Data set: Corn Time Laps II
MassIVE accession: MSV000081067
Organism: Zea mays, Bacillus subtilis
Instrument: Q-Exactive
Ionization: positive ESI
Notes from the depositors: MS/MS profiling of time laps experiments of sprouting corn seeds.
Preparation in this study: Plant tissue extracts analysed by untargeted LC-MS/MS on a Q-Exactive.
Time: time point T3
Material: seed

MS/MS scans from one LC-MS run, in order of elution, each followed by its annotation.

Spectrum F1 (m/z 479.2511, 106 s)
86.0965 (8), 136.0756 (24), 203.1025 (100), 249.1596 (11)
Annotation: Composition C23H35N4O7+; not identified further.
Peak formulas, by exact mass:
- 86.0965 = C5H12N+
- 136.0756 = C8H10NO+
- 203.1025 = C8H15N2O4+
- 249.1596 = C14H21N2O2+

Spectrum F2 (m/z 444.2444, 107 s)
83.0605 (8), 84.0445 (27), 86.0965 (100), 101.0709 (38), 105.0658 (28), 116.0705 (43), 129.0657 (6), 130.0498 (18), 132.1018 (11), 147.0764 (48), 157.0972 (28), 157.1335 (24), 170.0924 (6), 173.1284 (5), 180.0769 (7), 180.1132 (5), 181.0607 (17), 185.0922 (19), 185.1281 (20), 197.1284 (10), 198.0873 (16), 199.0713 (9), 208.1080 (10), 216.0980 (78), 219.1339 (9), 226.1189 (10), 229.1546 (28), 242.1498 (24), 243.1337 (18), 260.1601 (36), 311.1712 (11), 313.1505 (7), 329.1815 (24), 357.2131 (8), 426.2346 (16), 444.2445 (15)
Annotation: Ion C19H34N5O7+, likely [M+H]+ of C19H33N5O7; structure open.
Peak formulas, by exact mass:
- 83.0605 = C4H7N2+
- 84.0445 = C4H6NO+
- 86.0965 = C5H12N+
- 101.0709 = C4H9N2O+
- 105.0658 = C3H9N2O2+
- 116.0705 = C5H10NO2+
- 129.0657 = C5H9N2O2+
- 130.0498 = C5H8NO3+
- 132.1018 = C6H14NO2+
- 147.0764 = C5H11N2O3+
- 157.0972 = C7H13N2O2+
- 157.1335 = C8H17N2O+
- 170.0924 = C7H12N3O2+
- 173.1284 = C8H17N2O2+
- 180.0769 = C8H10N3O2+
- 180.1132 = C9H14N3O+
- 181.0607 = C8H9N2O3+
- 185.0922 = C8H13N2O3+
- 185.1281 = C9H17N2O2+
- 197.1284 = C10H17N2O2+
- 198.0873 = C8H12N3O3+
- 199.0713 = C8H11N2O4+
- 208.1080 = C10H14N3O2+
- 216.0980 = C8H14N3O4+
- 219.1339 = C9H19N2O4+
- 226.1189 = C10H16N3O3+
- 229.1546 = C11H21N2O3+
- 242.1498 = C11H20N3O3+
- 243.1337 = C11H19N2O4+
- 260.1601 = C11H22N3O4+
- 311.1712 = C14H23N4O4+
- 313.1505 = C13H21N4O5+
- 329.1815 = C14H25N4O5+
- 357.2131 = C16H29N4O5+ (loss of C3H5NO2)
- 426.2346 = C19H32N5O6+ (loss of H2O)
- 444.2445 = precursor

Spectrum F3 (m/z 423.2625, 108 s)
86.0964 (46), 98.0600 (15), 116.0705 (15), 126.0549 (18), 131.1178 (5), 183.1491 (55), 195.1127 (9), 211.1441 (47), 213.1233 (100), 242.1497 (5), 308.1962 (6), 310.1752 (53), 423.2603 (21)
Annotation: Ion C21H35N4O5+, likely [M+H]+ of C21H34N4O5; structure open. Class: Polypeptides.
Structure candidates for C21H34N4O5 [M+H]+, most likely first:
- CC(C)CC(N)C(=O)N1CCCC1C(=O)N1CCCC1C(=O)N1CCCC1C(=O)O (in silico) 0.12
- CCC(C)C(N)C(=O)N1CCCC1C(=O)N1CCCC1C(=O)N1CCCC1C(=O)O (in silico) 0.09
- not listed 0.79
Peak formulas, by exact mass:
- 86.0964 = C5H12N+
- 98.0600 = C5H8NO+
- 116.0705 = C5H10NO2+
- 126.0549 = C6H8NO2+
- 131.1178 = C6H15N2O+
- 183.1491 = C10H19N2O+
- 195.1127 = C10H15N2O2+
- 211.1441 = C11H19N2O2+
- 213.1233 = C10H17N2O3+
- 242.1497 = C11H20N3O3+
- 308.1962 = C16H26N3O3+
- 310.1752 = C15H24N3O4+
- 423.2603 = precursor

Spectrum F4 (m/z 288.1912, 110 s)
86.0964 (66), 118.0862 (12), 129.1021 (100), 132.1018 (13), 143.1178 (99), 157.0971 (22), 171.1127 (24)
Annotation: Ion C13H26N3O4+, likely [M+H]+ of C13H25N3O4; structure open.
Structure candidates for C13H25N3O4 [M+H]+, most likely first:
- Gly-Val-Leu, CC(C)CC(NC(=O)C(NC(=O)CN)C(C)C)C(=O)O 0.10
- Gly-Leu-Val, CC(C)CC(NC(=O)CN)C(=O)NC(C(=O)O)C(C)C 0.08
- Leu-Gly-Val, CC(C)CC(N)C(=O)NCC(=O)NC(C(=O)O)C(C)C 0.07
- Gly-Ile-Val, CCC(C)C(NC(=O)CN)C(=O)NC(C(=O)O)C(C)C 0.06
- Gly-Val-Ile, CCC(C)C(NC(=O)C(NC(=O)CN)C(C)C)C(=O)O 0.05
- not listed 0.64
Peak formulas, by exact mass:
- 86.0964 = C5H12N+
- 118.0862 = C5H12NO2+
- 129.1021 = C6H13N2O+
- 132.1018 = C6H14NO2+
- 143.1178 = C7H15N2O+
- 157.0971 = C7H13N2O2+
- 171.1127 = C8H15N2O2+

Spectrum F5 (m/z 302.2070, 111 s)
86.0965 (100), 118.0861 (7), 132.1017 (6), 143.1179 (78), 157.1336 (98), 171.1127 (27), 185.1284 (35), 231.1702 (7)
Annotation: Ion C14H28N3O4+, likely [M+H]+ of C14H27N3O4; structure open.
Structure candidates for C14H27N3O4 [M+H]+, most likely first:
- Ala-Val-Leu, CC(C)CC(NC(=O)C(NC(=O)C(C)N)C(C)C)C(=O)O 0.09
- Ala-Val-Ile, CCC(C)C(NC(=O)C(NC(=O)C(C)N)C(C)C)C(=O)O 0.06
- not listed 0.85
Peak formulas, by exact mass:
- 86.0965 = C5H12N+
- 118.0861 = C5H12NO2+
- 132.1017 = C6H14NO2+
- 143.1179 = C7H15N2O+
- 157.1336 = C8H17N2O+
- 171.1127 = C8H15N2O2+
- 185.1284 = C9H17N2O2+
- 231.1702 = C11H23N2O3+ (loss of C3H5NO)

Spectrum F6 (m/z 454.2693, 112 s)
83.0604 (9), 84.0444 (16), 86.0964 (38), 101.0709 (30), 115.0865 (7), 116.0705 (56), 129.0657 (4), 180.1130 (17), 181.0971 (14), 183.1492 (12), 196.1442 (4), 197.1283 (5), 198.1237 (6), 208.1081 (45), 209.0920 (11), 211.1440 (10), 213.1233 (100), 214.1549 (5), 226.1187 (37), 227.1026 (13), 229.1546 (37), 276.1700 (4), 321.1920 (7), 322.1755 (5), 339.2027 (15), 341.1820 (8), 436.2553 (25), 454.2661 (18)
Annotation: Level 4: C26H35N3O4 | [M+H]+.
Peak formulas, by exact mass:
- 83.0604 = C4H7N2+
- 84.0444 = C4H6NO+
- 86.0964 = C5H12N+
- 101.0709 = C4H9N2O+
- 115.0865 = C5H11N2O+
- 116.0705 = C5H10NO2+
- 129.0657 = C5H9N2O2+
- 180.1130 = C9H14N3O+
- 181.0971 = C9H13N2O2+
- 183.1492 = C10H19N2O+
- 196.1442 = C10H18N3O+
- 197.1283 = C10H17N2O2+
- 198.1237 = C9H16N3O2+
- 208.1081 = C10H14N3O2+
- 209.0920 = C10H13N2O3+
- 211.1440 = C11H19N2O2+
- 213.1233 = C10H17N2O3+
- 214.1549 = C10H20N3O2+
- 226.1187 = C10H16N3O3+
- 227.1026 = C10H15N2O4+
- 229.1546 = C11H21N2O3+
- 276.1700 = C15H22N3O2+
- 322.1755 = C16H24N3O4+
- 454.2661 = precursor

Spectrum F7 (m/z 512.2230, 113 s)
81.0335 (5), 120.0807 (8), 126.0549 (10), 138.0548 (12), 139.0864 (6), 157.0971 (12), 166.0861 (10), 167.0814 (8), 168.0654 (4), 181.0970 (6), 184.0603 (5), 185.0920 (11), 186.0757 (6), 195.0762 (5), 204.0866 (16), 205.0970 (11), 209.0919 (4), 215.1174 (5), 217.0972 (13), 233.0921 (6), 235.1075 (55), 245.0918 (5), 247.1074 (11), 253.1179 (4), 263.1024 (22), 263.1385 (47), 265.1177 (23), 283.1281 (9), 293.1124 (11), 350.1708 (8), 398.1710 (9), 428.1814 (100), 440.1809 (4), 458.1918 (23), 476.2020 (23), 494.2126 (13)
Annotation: Ion C23H34N3O10+, likely [M+H]+ of C23H33N3O10; structure open.
Structure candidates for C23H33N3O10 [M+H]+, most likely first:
- O=C(O)C(Cc1ccccc1)NC(=O)C1CCCN1C(=O)C(CO)NCC(=O)C(O)C(O)C(O)CO (in silico) 0.21
- not listed 0.79
Peak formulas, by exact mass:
- 81.0335 = C5H5O+
- 120.0807 = C8H10N+
- 126.0549 = C6H8NO2+
- 138.0548 = C7H8NO2+
- 139.0864 = C7H11N2O+
- 157.0971 = C7H13N2O2+
- 166.0861 = C9H12NO2+
- 167.0814 = C8H11N2O2+
- 168.0654 = C8H10NO3+
- 181.0970 = C9H13N2O2+
- 184.0603 = C8H10NO4+
- 185.0920 = C8H13N2O3+
- 186.0757 = C8H12NO4+
- 195.0762 = C9H11N2O3+
- 204.0866 = C8H14NO5+
- 205.0970 = C11H13N2O2+
- 209.0919 = C10H13N2O3+
- 215.1174 = C13H15N2O+
- 217.0972 = C12H13N2O2+
- 233.0921 = C12H13N2O3+
- 235.1075 = C12H15N2O3+
- 245.0918 = C13H13N2O3+
- 247.1074 = C13H15N2O3+
- 253.1179 = C12H17N2O4+
- 263.1024 = C13H15N2O4+
- 263.1385 = C14H19N2O3+
- 265.1177 = C13H17N2O4+
- 283.1281 = C13H19N2O5+
- 293.1124 = C14H17N2O5+
- 350.1708 = C17H24N3O5+
- 398.1710 = C21H24N3O5+
- 428.1814 = C22H26N3O6+ (loss of CH8O4)
- 440.1809 = C23H26N3O6+ (loss of H8O4)
- 458.1918 = C23H28N3O7+ (loss of 3 H2O)
- 476.2020 = C23H30N3O8+ (loss of 2 H2O)
- 494.2126 = C23H32N3O9+ (loss of H2O)

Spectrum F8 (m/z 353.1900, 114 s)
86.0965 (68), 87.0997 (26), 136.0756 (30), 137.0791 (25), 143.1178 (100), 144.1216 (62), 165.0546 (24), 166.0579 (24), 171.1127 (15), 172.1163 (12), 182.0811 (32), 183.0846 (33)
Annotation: No annotation.

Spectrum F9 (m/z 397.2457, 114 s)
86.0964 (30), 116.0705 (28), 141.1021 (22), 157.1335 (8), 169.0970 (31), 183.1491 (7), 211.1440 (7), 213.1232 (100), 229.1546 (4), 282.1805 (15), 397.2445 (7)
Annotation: Ion C19H33N4O5+, likely [M+H]+ of C19H32N4O5; structure open.
Peak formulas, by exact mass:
- 86.0964 = C5H12N+
- 116.0705 = C5H10NO2+
- 141.1021 = C7H13N2O+
- 157.1335 = C8H17N2O+
- 169.0970 = C8H13N2O2+
- 183.1491 = C10H19N2O+
- 211.1440 = C11H19N2O2+
- 213.1232 = C10H17N2O3+
- 229.1546 = C11H21N2O3+
- 282.1805 = C14H24N3O3+
- 397.2445 = precursor

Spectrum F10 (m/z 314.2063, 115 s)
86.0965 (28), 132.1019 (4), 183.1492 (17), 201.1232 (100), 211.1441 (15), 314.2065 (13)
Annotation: Ion C15H28N3O4+, likely [M+H]+ of C15H27N3O4; structure open.
Peak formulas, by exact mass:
- 86.0965 = C5H12N+
- 132.1019 = C6H14NO2+
- 183.1492 = C10H19N2O+
- 201.1232 = C9H17N2O3+
- 211.1441 = C11H19N2O2+
- 314.2065 = precursor

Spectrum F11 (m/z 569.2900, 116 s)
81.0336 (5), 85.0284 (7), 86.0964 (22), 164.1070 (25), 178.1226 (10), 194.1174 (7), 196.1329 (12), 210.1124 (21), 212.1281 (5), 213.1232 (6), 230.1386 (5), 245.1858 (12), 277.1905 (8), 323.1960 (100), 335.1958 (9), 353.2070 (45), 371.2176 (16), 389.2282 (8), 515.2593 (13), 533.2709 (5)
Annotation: Composition C23H42N6NaO9+; not identified further. Another ion of the same compound would help confirm this.
Peak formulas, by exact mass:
- 81.0336 = C5H5O+
- 85.0284 = C4H5O2+
- 86.0964 = C5H12N+
- 164.1070 = C10H14NO+
- 178.1226 = C11H16NO+
- 194.1174 = C11H16NO2+
- 196.1329 = C11H18NO2+
- 210.1124 = C11H16NO3+
- 212.1281 = C11H18NO3+
- 213.1232 = C10H17N2O3+
- 245.1858 = C12H25N2O3+
- 277.1905 = C16H25N2O2+
- 323.1960 = C17H27N2O4+

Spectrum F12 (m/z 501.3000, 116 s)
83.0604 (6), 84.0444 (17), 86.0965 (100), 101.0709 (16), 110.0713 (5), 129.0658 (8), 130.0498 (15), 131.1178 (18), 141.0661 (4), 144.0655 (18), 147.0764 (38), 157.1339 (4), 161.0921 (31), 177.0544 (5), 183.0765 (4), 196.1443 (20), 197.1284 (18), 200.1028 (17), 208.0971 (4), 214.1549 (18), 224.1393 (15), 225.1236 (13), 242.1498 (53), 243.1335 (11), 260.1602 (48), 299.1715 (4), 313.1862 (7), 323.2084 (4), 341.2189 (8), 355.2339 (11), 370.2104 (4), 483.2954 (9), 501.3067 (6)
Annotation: Ion C22H41N6O7+, likely [M+H]+ of C22H40N6O7; structure open.
Structure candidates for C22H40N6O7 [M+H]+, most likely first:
- CC(C)CC(NC(=O)C(N)CCC(N)=O)C(=O)NC(CC(C)C)C(=O)NC(CCC(N)=O)C(=O)O (in silico) 0.11
- CCC(C)C(NC(=O)C(N)CCC(N)=O)C(=O)NC(CC(C)C)C(=O)NC(CCC(N)=O)C(=O)O (in silico) 0.04
- not listed 0.85
Peak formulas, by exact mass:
- 83.0604 = C4H7N2+
- 84.0444 = C4H6NO+
- 86.0965 = C5H12N+
- 101.0709 = C4H9N2O+
- 110.0713 = C5H8N3+
- 129.0658 = C5H9N2O2+
- 130.0498 = C5H8NO3+
- 131.1178 = C6H15N2O+
- 141.0661 = C6H9N2O2+
- 144.0655 = C6H10NO3+
- 147.0764 = C5H11N2O3+
- 157.1339 = C8H17N2O+
- 161.0921 = C6H13N2O3+
- 177.0544 = C10H9O3+
- 183.0765 = C8H11N2O3+
- 196.1443 = C10H18N3O+
- 197.1284 = C10H17N2O2+
- 200.1028 = C8H14N3O3+
- 208.0971 = C11H14NO3+
- 214.1549 = C10H20N3O2+
- 224.1393 = C11H18N3O2+
- 225.1236 = C11H17N2O3+
- 242.1498 = C11H20N3O3+
- 243.1335 = C11H19N2O4+
- 260.1602 = C11H22N3O4+
- 299.1715 = C13H23N4O4+
- 313.1862 = C14H25N4O4+
- 323.2084 = C16H27N4O3+
- 341.2189 = C16H29N4O4+
- 355.2339 = C17H31N4O4+
- 501.3067 = precursor

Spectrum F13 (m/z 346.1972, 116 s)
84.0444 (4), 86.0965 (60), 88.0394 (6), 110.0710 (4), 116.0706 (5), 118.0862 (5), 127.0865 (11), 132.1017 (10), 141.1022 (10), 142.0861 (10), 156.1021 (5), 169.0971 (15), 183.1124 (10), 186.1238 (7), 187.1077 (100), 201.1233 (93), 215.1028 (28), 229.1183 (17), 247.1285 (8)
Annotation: Ion C15H28N3O6+, likely [M+H]+ of C15H27N3O6; structure open.
Structure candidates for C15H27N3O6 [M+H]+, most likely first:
- Val-Asp-Ile, CCC(C)C(NC(=O)C(CC(=O)O)NC(=O)C(N)C(C)C)C(=O)O 0.06
- Asp-Val-Ile, CCC(C)C(NC(=O)C(NC(=O)C(N)CC(=O)O)C(C)C)C(=O)O 0.04
- Leu-Asp-Val, CC(C)CC(N)C(=O)NC(CC(=O)O)C(=O)NC(C(=O)O)C(C)C 0.04
- Val-Asp-Leu, CC(C)CC(NC(=O)C(CC(=O)O)NC(=O)C(N)C(C)C)C(=O)O 0.03
- Asp-Val-Leu, CC(C)CC(NC(=O)C(NC(=O)C(N)CC(=O)O)C(C)C)C(=O)O 0.03
- not listed 0.80
Peak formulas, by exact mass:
- 84.0444 = C4H6NO+
- 86.0965 = C5H12N+
- 88.0394 = C3H6NO2+
- 110.0710 = C5H8N3+
- 116.0706 = C5H10NO2+
- 118.0862 = C5H12NO2+
- 127.0865 = C6H11N2O+
- 132.1017 = C6H14NO2+
- 141.1022 = C7H13N2O+
- 142.0861 = C7H12NO2+
- 156.1021 = C8H14NO2+
- 169.0971 = C8H13N2O2+
- 183.1124 = C9H15N2O2+
- 186.1238 = C8H16N3O2+
- 187.1077 = C8H15N2O3+
- 201.1233 = C9H17N2O3+
- 215.1028 = C9H15N2O4+
- 229.1183 = C10H17N2O4+
- 247.1285 = C10H19N2O5+ (loss of C5H9NO)

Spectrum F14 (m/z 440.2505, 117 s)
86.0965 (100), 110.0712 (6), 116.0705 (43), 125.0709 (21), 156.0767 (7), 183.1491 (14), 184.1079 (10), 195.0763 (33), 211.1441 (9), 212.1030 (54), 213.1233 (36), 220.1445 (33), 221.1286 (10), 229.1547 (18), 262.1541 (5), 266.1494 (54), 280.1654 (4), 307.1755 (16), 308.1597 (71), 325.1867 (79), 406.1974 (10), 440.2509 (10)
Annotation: Ion C20H34N5O6+, likely [M+H]+ of C20H33N5O6; structure open.
Structure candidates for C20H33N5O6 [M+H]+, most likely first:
- CC(C)CC(NC(=O)C1CCCN1C(=O)C(N)CC(N)=O)C(=O)N1CCCC1C(=O)O (in silico) 0.07
- CCC(C)C(NC(=O)C1CCCN1C(=O)C(N)CC(N)=O)C(=O)N1CCCC1C(=O)O (in silico) 0.04
- not listed 0.89
Peak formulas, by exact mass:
- 86.0965 = C5H12N+
- 110.0712 = C5H8N3+
- 116.0705 = C5H10NO2+
- 125.0709 = C6H9N2O+
- 156.0767 = C6H10N3O2+
- 183.1491 = C10H19N2O+
- 184.1079 = C8H14N3O2+
- 195.0763 = C9H11N2O3+
- 211.1441 = C11H19N2O2+
- 212.1030 = C9H14N3O3+
- 213.1233 = C10H17N2O3+
- 220.1445 = C12H18N3O+
- 221.1286 = C12H17N2O2+
- 229.1547 = C11H21N2O3+
- 262.1541 = C14H20N3O2+
- 266.1494 = C13H20N3O3+
- 280.1654 = C14H22N3O3+
- 307.1755 = C15H23N4O3+
- 308.1597 = C15H22N3O4+
- 325.1867 = C15H25N4O4+
- 440.2509 = precursor

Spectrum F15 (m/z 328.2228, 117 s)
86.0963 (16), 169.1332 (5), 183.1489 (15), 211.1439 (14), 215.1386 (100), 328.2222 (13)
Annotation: Ion C16H30N3O4+, likely [M+H]+ of C16H29N3O4; structure open.
Structure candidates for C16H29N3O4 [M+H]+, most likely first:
- Ile-Pro-Val, CCC(C)C(N)C(=O)N1CCCC1C(=O)NC(C(=O)O)C(C)C 0.45
- Leu-Pro-Val, CC(C)CC(N)C(=O)N1CCCC1C(=O)NC(C(=O)O)C(C)C 0.07
- not listed 0.48
Peak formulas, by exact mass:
- 86.0963 = C5H12N+
- 169.1332 = C9H17N2O+
- 183.1489 = C10H19N2O+
- 211.1439 = C11H19N2O2+
- 215.1386 = C10H19N2O3+
- 328.2222 = precursor

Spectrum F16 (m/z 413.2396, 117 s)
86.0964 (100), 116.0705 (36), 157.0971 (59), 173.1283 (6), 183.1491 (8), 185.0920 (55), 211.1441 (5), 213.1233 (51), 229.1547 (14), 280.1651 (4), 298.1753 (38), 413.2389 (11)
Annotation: Ion C19H33N4O6+, likely [M+H]+ of C19H32N4O6; structure open. Class: Polypeptides.
Structure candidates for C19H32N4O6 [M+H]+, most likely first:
- CCC(C)C(NC(=O)C1CCCN1C(=O)C(N)CO)C(=O)N1CCCC1C(=O)O (in silico) 0.05
- CC(C)CC(NC(=O)C1CCCN1C(=O)C(N)CO)C(=O)N1CCCC1C(=O)O (in silico) 0.04
- CC(C)CC(NC(=O)C(CO)NC(=O)C1CCCN1)C(=O)N1CCCC1C(=O)O (in silico) 0.03
- not listed 0.88
Peak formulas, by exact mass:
- 86.0964 = C5H12N+
- 116.0705 = C5H10NO2+
- 157.0971 = C7H13N2O2+
- 173.1283 = C8H17N2O2+
- 183.1491 = C10H19N2O+
- 185.0920 = C8H13N2O3+
- 211.1441 = C11H19N2O2+
- 213.1233 = C10H17N2O3+
- 229.1547 = C11H21N2O3+
- 280.1651 = C14H22N3O3+
- 298.1753 = C14H24N3O4+
- 413.2389 = precursor

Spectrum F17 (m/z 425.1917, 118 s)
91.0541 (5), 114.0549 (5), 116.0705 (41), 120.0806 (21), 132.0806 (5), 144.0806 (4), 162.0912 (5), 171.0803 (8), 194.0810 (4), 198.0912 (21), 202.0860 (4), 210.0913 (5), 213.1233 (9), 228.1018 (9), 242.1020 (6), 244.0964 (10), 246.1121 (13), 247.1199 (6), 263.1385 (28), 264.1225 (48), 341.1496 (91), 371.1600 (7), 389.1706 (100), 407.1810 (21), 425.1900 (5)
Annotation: Ion C20H29N2O8+, likely [M+H]+ of C20H28N2O8; structure open.
Structure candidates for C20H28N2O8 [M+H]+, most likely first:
- O=C(CNC(Cc1ccccc1)C(=O)N1CCCC1C(=O)O)C(O)C(O)C(O)CO (in silico) 0.13
- O=C(O)C1CCCN1C(=O)C(Cc1ccccc1)NCC1(O)OC(CO)C(O)C1O (in silico) 0.04
- not listed 0.83
Peak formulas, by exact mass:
- 91.0541 = C7H7+
- 114.0549 = C5H8NO2+
- 116.0705 = C5H10NO2+
- 120.0806 = C8H10N+
- 132.0806 = C9H10N+
- 144.0806 = C10H10N+
- 162.0912 = C10H12NO+
- 171.0803 = C12H11O+
- 194.0810 = C10H12NO3+
- 198.0912 = C13H12NO+
- 202.0860 = C12H12NO2+
- 210.0913 = C14H12NO+
- 213.1233 = C10H17N2O3+
- 228.1018 = C14H14NO2+
- 242.1020 = C11H16NO5+
- 244.0964 = C14H14NO3+
- 246.1121 = C14H16NO3+
- 263.1385 = C14H19N2O3+
- 264.1225 = C14H18NO4+
- 341.1496 = C19H21N2O4+ (loss of CH8O4)
- 371.1600 = C20H23N2O5+ (loss of 3 H2O)
- 389.1706 = C20H25N2O6+ (loss of 2 H2O)
- 407.1810 = C20H27N2O7+ (loss of H2O)
- 425.1900 = precursor

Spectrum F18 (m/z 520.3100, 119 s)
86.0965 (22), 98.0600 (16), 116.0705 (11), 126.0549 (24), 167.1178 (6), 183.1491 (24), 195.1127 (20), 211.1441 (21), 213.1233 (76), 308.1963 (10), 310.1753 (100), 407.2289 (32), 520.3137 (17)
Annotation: Ion C26H42N5O6+, likely [M+H]+ of C26H41N5O6; structure open.
Structure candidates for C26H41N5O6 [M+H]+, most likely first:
- CCC(C)C(N)C(=O)N1CCCC1C(=O)N1CCCC1C(=O)N1CCCC1C(=O)N1CCCC1C(=O)O (in silico) 0.12
- CC(C)CC(N)C(=O)N1CCCC1C(=O)N1CCCC1C(=O)N1CCCC1C(=O)N1CCCC1C(=O)O (in silico) 0.08
- not listed 0.80
Peak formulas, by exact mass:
- 86.0965 = C5H12N+
- 98.0600 = C5H8NO+
- 116.0705 = C5H10NO2+
- 126.0549 = C6H8NO2+
- 167.1178 = C9H15N2O+
- 183.1491 = C10H19N2O+
- 195.1127 = C10H15N2O2+
- 211.1441 = C11H19N2O2+
- 213.1233 = C10H17N2O3+
- 308.1963 = C16H26N3O3+
- 310.1753 = C15H24N3O4+
- 407.2289 = C20H31N4O5+
- 520.3137 = precursor
